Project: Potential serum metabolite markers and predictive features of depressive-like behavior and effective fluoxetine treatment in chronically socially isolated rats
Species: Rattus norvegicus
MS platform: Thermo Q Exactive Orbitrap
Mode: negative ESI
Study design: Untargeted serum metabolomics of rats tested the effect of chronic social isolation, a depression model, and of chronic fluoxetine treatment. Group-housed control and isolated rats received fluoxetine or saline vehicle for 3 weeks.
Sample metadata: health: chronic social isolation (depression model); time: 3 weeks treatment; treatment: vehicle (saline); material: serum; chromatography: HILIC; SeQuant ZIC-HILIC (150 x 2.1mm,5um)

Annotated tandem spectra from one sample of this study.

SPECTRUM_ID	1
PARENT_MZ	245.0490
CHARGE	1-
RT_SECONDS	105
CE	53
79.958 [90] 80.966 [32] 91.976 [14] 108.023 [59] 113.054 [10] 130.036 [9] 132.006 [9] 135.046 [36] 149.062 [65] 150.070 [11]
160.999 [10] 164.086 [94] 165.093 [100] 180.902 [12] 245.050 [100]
Likely formula C10H14O5S ([M-H]-, ion C10H13O5S-). Likely class: Organic sulfuric acids and derivatives. (p = 0.97).
Fragment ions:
- 80.966 = HO3S-
- 108.023 = C6H4O2-•
- 135.046 = C8H7O2-
- 149.062 = C9H9O2- (loss of CH4O3S)
- 150.070 = C9H10O2-•
- 164.086 = C10H12O2-•
- 165.093 = C10H13O2- (loss of SO3)
- 245.050 = C10H13O5S- (precursor)
Chance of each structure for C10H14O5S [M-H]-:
- 0.16 (3-tert-butyl-4-hydroxyphenyl) hydrogen sulfate, CC(C)(C)c1cc(OS(=O)(=O)O)ccc1O
- 0.07 (2-tert-butyl-4-hydroxyphenyl) hydrogen sulfate, CC(C)(C)c1cc(O)ccc1OS(=O)(=O)O (in silico)
- 0.77 not listed

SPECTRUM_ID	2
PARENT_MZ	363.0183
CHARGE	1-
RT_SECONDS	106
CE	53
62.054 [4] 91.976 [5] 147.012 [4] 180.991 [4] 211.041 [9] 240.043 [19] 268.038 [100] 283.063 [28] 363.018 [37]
Likely formula C16H12O8S ([M-H]-, ion C16H11O8S-). (p = 0.98).
Fragment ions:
- 211.041 = C13H7O3-
- 240.043 = C14H8O4-•
- 268.038 = C15H8O5-•
- 283.063 = C16H11O5- (loss of SO3)
- 363.018 = C16H11O8S- (precursor)

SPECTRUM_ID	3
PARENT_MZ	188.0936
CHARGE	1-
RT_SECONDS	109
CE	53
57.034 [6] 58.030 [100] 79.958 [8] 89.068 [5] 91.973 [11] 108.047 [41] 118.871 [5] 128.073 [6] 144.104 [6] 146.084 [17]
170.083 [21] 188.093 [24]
Ion formula C8H14NO4-; adduct and structure open. Likely class: Carboxylic acids and derivatives. (p = 0.91).
Fragment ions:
- 57.034 = C3H5O-
- 58.030 = C2H4NO-
- 108.047 = C6H6NO- (loss of C2H8O3)
- 128.073 = C6H10NO2- (loss of C2H4O2)
- 144.104 = C7H14NO2- (loss of CO2)
- 146.084 = C6H12NO3- (loss of C2H2O)
- 170.083 = C8H12NO3- (loss of H2O)
- 188.093 = C8H14NO4- (precursor)

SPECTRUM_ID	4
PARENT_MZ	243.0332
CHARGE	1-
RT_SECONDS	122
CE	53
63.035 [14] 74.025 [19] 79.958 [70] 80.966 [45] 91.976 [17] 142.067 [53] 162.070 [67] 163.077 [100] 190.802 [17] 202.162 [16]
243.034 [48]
Likely formula C10H12O5S ([M-H]-, ion C10H11O5S-). Likely class: Organic sulfuric acids and derivatives. (p = 0.95).
Fragment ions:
- 80.966 = HO3S-
- 162.070 = C10H10O2-•
- 163.077 = C10H11O2- (loss of SO3)
- 243.034 = C10H11O5S- (precursor)

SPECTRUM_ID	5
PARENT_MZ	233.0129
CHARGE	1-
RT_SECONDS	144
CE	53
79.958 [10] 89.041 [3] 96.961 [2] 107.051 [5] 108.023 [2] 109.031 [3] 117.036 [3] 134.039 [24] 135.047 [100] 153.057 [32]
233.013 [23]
Likely formula C8H10O6S ([M-H]-, ion C8H9O6S-). (p = 0.98).
Fragment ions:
- 107.051 = C7H7O-
- 135.047 = C8H7O2- (loss of H2O4S)
- 153.057 = C8H9O3- (loss of SO3)
- 233.013 = C8H9O6S- (precursor)
Chance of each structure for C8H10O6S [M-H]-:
- 0.13 CC(O)c1ccc(O)c(OS(=O)(=O)O)c1 (in silico)
- 0.04 CC(O)c1ccc(OS(=O)(=O)O)c(O)c1 (in silico)
- 0.83 not listed

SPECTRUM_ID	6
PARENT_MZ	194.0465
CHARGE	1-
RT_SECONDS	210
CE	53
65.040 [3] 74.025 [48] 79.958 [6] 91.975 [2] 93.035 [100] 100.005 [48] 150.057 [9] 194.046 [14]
Ion formula C9H8NO4-; adduct and structure open. Likely class: Carboxylic acids and derivatives. (p = 1.00).
Fragment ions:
- 74.025 = C2H4NO2-
- 93.035 = C6H5O-
- 100.005 = C3H2NO3- (loss of C6H6O)
- 150.057 = C8H8NO2- (loss of CO2)
- 194.046 = C9H8NO4- (precursor)

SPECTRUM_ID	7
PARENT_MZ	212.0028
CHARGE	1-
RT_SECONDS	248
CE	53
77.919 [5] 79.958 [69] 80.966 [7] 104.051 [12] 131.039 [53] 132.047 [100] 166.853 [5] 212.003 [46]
Ion formula C8H6NO4S-; adduct and structure open. (p = 0.92).
Fragment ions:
- 80.966 = HO3S-
- 104.051 = C7H6N-
- 131.039 = C8H5NO-•
- 132.047 = C8H6NO- (loss of SO3)
- 212.003 = C8H6NO4S- (precursor)

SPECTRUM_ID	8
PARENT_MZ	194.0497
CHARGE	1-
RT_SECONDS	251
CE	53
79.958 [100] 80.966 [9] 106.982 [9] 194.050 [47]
Best structure, with high confidence: MES, O=S(=O)(O)CCN1CCOCC1 (C6H13NO4S, [M-H]-). (p = 0.91).
Fragment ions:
- 80.966 = HO3S-
- 194.050 = C6H12NO4S- (precursor)
Chance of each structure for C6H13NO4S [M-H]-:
- 0.91 MES, O=S(=O)(O)CCN1CCOCC1
- 0.09 not listed

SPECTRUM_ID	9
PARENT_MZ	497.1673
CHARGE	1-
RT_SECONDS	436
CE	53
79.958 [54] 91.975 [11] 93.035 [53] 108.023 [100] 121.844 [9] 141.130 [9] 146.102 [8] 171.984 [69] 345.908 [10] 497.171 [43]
Likely formula C24H34O7S2 ([M-H]-, ion C24H33O7S2-). Likely class: Benzene and substituted derivatives. (p = 0.97).
Fragment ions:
- 93.035 = C6H5O-
- 108.023 = C6H4O2-•
- 141.130 = C9H17O-
- 171.984 = C6H4O4S-•
- 497.171 = C24H33O7S2- (precursor)
Chance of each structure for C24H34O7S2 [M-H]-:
- 0.22 4-dodecyl-2-(4-sulfophenoxy)benzenesulfonic acid, CCCCCCCCCCCCc1ccc(S(=O)(=O)O)c(Oc2ccc(S(=O)(=O)O)cc2)c1
- 0.07 2-dodecyl-4-(4-sulfophenoxy)benzenesulfonic acid, CCCCCCCCCCCCc1cc(Oc2ccc(S(=O)(=O)O)cc2)ccc1S(=O)(=O)O
- 0.07 2-dodecyl-6-(4-sulfophenoxy)benzenesulfonic acid, CCCCCCCCCCCCc1cccc(Oc2ccc(S(=O)(=O)O)cc2)c1S(=O)(=O)O
- 0.05 2-dodecyl-3-(2-sulfophenoxy)benzenesulfonic acid, CCCCCCCCCCCCc1c(Oc2ccccc2S(=O)(=O)O)cccc1S(=O)(=O)O
- 0.04 5-dodecyl-2-(4-sulfophenoxy)benzenesulfonic acid, CCCCCCCCCCCCc1ccc(Oc2ccc(S(=O)(=O)O)cc2)c(S(=O)(=O)O)c1
- 0.55 not listed

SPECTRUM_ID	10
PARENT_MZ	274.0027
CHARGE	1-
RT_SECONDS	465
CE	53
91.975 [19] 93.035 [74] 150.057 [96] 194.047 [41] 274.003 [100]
Likely formula C9H9NO7S ([M-H]-, ion C9H8NO7S-). (p = 0.99).
Fragment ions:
- 93.035 = C6H5O-
- 150.057 = C8H8NO2-
- 194.047 = C9H8NO4- (loss of SO3)
- 274.003 = C9H8NO7S- (precursor)
Chance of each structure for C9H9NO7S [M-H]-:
- 0.26 4-Hydroxyhippuric acid sulfate, O=C(O)CNC(=O)c1cccc(OS(=O)(=O)O)c1
- 0.74 not listed

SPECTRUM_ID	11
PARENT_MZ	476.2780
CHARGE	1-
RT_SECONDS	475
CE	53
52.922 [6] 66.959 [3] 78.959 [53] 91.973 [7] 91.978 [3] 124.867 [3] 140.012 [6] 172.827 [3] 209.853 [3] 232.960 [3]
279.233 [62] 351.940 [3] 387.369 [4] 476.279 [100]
Level 3: LPE 18:2 | C23H44NO7P | [M-H]-. The chain is known only by its carbons and double bonds.
Fragment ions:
- 78.959 = O3P-
- 140.012 = C2H7NO4P-
- 279.233 = C18H31O2-
- 476.279 = C23H43NO7P- (precursor)

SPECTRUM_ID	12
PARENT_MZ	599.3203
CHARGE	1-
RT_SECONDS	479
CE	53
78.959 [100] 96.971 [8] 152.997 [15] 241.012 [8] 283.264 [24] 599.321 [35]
LPI 18:0, C27H53O12P, [M-H]-; lysophosphatidylinositol by its class-specific fragments. Branching and the place of the chain on the backbone are not determined.
Fragment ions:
- 78.959 = O3P-
- 96.971 = H2O4P-
- 152.997 = C3H6O5P-
- 241.012 = C6H10O8P-
- 283.264 = C18H35O2-
- 599.321 = C27H52O12P- (precursor)

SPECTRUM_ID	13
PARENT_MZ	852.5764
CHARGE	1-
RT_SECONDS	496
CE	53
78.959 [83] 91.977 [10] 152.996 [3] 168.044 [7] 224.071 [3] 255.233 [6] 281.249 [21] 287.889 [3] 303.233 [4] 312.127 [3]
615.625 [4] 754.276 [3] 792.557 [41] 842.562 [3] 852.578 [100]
Level 3: PC 18:1_20:4 | C46H82NO8P | [M+HCOO]-.
Fragment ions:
- 78.959 = O3P-
- 168.044 = C4H11NO4P-
- 255.233 = C16H31O2-
- 281.249 = C18H33O2-
- 303.233 = C20H31O2-
- 792.557 = C45H79NO8P- (loss of C2H4O2)
- 852.578 = C47H83NO10P- (precursor)

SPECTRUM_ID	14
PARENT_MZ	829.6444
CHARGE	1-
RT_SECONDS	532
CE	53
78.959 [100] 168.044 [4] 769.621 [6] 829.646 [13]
[M+HCOO]- of SM 40:2;O2, C45H89N2O6P. (p = 0.97).
Fragment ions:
- 78.959 = O3P-
- 168.044 = C4H11NO4P-
- 829.646 = C46H90N2O8P- (precursor)

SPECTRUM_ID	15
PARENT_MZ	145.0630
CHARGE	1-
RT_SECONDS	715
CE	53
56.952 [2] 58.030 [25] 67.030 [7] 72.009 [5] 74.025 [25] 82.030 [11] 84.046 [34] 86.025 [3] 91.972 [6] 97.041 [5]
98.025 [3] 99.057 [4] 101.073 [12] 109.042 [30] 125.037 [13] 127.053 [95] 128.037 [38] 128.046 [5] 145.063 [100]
Likely formula C5H10N2O3 ([M-H]-, ion C5H9N2O3-). (p = 0.90).
Fragment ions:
- 58.030 = C2H4NO- (loss of C3H5NO2)
- 67.030 = C3H3N2- (loss of C2H6O3)
- 72.009 = C2H2NO2- (loss of C3H7NO)
- 74.025 = C2H4NO2- (loss of C3H5NO)
- 82.030 = C4H4NO- (loss of CH5NO2)
- 84.046 = C4H6NO- (loss of CH3NO2)
- 97.041 = C4H5N2O- (loss of CH4O2)
- 99.057 = C4H7N2O- (loss of CH2O2)
- 101.073 = C4H9N2O- (loss of CO2)
- 127.053 = C5H7N2O2- (loss of H2O)
- 145.063 = C5H9N2O3- (precursor)
Chance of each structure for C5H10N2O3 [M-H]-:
- 0.15 Glutamine, NC(=O)CCC(N)C(=O)O
- 0.05 Ala-gly, CC(N)C(=O)NCC(=O)O
- 0.80 not listed

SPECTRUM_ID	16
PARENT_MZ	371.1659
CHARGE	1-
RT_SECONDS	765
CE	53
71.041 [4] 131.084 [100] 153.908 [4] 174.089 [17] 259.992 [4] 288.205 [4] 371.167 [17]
Ion formula C12H24N6NaO6-; adduct and structure open. This ion alone may not settle the call. (p = 0.97).
Fragment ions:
- 174.089 = C6H12N3O3-
- 371.167 = C12H24N6NaO6- (precursor)
